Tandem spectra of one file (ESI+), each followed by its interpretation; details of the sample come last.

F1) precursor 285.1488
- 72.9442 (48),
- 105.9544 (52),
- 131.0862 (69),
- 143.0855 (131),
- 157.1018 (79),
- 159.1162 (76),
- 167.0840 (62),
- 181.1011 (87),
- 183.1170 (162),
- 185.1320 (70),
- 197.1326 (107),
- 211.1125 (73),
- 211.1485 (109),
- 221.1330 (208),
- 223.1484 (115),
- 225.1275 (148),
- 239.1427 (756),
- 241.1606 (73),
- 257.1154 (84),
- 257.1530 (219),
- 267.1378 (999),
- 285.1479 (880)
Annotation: Ion formula C18H21O3+; adduct and structure open. Confidence 1.00. RT 3.0 min.
Peaks:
285.1479 = C18H21O3+ (precursor)
267.1378 = C18H19O2+ (loss of H2O)
257.1530 = C17H21O2+ (loss of CO)
239.1427 = C17H19O+ (loss of CH2O2)
225.1275 = C16H17O+ (loss of C2H4O2)
223.1484 = C17H19+ (loss of CH2O3)
221.1330 = C17H17+ (loss of CH2O2 + H2O)
211.1485 = C16H19+ (loss of C2H2O3)
211.1125 = C15H15O+ (loss of C3H6O2)
197.1326 = C15H17+ (loss of C3H4O3)
185.1320 = C14H17+ (loss of C4H4O3)
183.1170 = C14H15+ (loss of C4H6O3)
181.1011 = C14H13+ (loss of C4H8O3)
159.1162 = C12H15+ (loss of C6H6O3)
157.1018 = C12H13+ (loss of C6H8O3)
143.0855 = C11H11+ (loss of C7H10O3)
131.0862 = C10H11+ (loss of C8H10O3)

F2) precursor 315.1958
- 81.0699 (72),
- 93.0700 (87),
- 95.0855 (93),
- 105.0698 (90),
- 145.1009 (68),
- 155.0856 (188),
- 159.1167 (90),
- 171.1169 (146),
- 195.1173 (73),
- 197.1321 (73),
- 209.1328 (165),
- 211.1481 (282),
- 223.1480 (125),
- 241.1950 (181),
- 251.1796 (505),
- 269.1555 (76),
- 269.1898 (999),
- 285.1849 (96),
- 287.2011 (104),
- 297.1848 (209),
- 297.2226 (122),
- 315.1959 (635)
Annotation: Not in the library, but it fragments like 7beta,18-Dihydroxykaurenolide (C=C1CC23CC1CCC2C1(C)CCCC2(CO)C(=O)OC(C21)C3O) offset by -18.0106 = -H2O. Ion formula C20H27O3+. The link is tentative. RT 3.1 min.
Peaks:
315.1959 = C20H27O3+ (precursor)
297.1848 = C20H25O2+ (loss of H2O)
287.2011 = C19H27O2+ (loss of CO)
269.1898 = C19H25O+ (loss of CH2O2)
251.1796 = C19H23+ (loss of CH2O2 + H2O)
241.1950 = C18H25+ (loss of C2H2O3)
223.1480 = C17H19+ (loss of C3H8O3)
211.1481 = C16H19+ (loss of C4H8O3)
209.1328 = C16H17+ (loss of C4H10O3)
197.1321 = C15H17+ (loss of C5H10O3)
195.1173 = C15H15+ (loss of C5H12O3)
171.1169 = C13H15+ (loss of C7H12O3)
159.1167 = C12H15+ (loss of C8H12O3)
155.0856 = C12H11+ (loss of C8H16O3)
145.1009 = C11H13+ (loss of C9H14O3)
105.0698 = C8H9+
95.0855 = C7H11+
93.0700 = C7H9+
81.0699 = C6H9+

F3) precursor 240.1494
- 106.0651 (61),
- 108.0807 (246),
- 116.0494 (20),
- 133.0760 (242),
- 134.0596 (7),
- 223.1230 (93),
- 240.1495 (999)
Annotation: C15H17N3, seen as [M+H]+. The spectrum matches Ditolylguanidine, Cc1ccccc1N=C(N)Nc1ccccc1C (MSI level 2). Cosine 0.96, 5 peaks. RT 3.2 min.
Peaks:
240.1495 = C15H18N3+ (precursor)
223.1230 = C15H15N2+ (loss of NH3)
133.0760 = C8H9N2+ from *C(N)=Nc1ccccc1C
116.0494 = C8H6N+ (loss of C7H12N2)
108.0807 = C7H10N+ from *Nc1ccccc1C
106.0651 = C7H8N+ from *Nc1ccccc1C

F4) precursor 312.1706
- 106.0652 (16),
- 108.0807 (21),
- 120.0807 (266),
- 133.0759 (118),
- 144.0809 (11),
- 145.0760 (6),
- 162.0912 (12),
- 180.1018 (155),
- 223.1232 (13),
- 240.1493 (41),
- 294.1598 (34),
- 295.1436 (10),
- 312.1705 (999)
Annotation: Ion formula C18H22N3O2+; adduct and structure open. Confidence 1.00. RT 3.2 min.
Peaks:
312.1705 = C18H22N3O2+ (precursor)
294.1598 = C18H20N3O+ (loss of H2O)
240.1493 = C15H18N3+ (loss of C3H4O2)
223.1232 = C15H15N2+ (loss of C3H7NO2)
180.1018 = C10H14NO2+ (loss of C8H8N2)
162.0912 = C10H12NO+ (loss of C8H10N2O)
144.0809 = C10H10N+ (loss of C8H12N2O2)
133.0759 = C8H9N2+ (loss of C10H13NO2)
120.0807 = C8H10N+ (loss of C10H12N2O2)
108.0807 = C7H10N+
106.0652 = C7H8N+

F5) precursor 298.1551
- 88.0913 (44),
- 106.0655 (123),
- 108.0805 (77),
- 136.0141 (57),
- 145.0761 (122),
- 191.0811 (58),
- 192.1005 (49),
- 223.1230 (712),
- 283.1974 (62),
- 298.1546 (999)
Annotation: Tentative composition C17H20N3O2+. Confidence 0.82. RT 3.2 min.
Peaks:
298.1546 = C17H20N3O2+ (precursor)
223.1230 = C15H15N2+ (loss of C2H5NO2)
191.0811 = C10H11N2O2+ (loss of C7H9N)
145.0761 = C9H9N2+ (loss of C8H11NO2)
108.0805 = C7H10N+ (loss of C10H10N2O2)
106.0655 = C7H8N+ (loss of C10H12N2O2)

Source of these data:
Source given for the study: environmental samples
Instrument: Q Exactive
Method: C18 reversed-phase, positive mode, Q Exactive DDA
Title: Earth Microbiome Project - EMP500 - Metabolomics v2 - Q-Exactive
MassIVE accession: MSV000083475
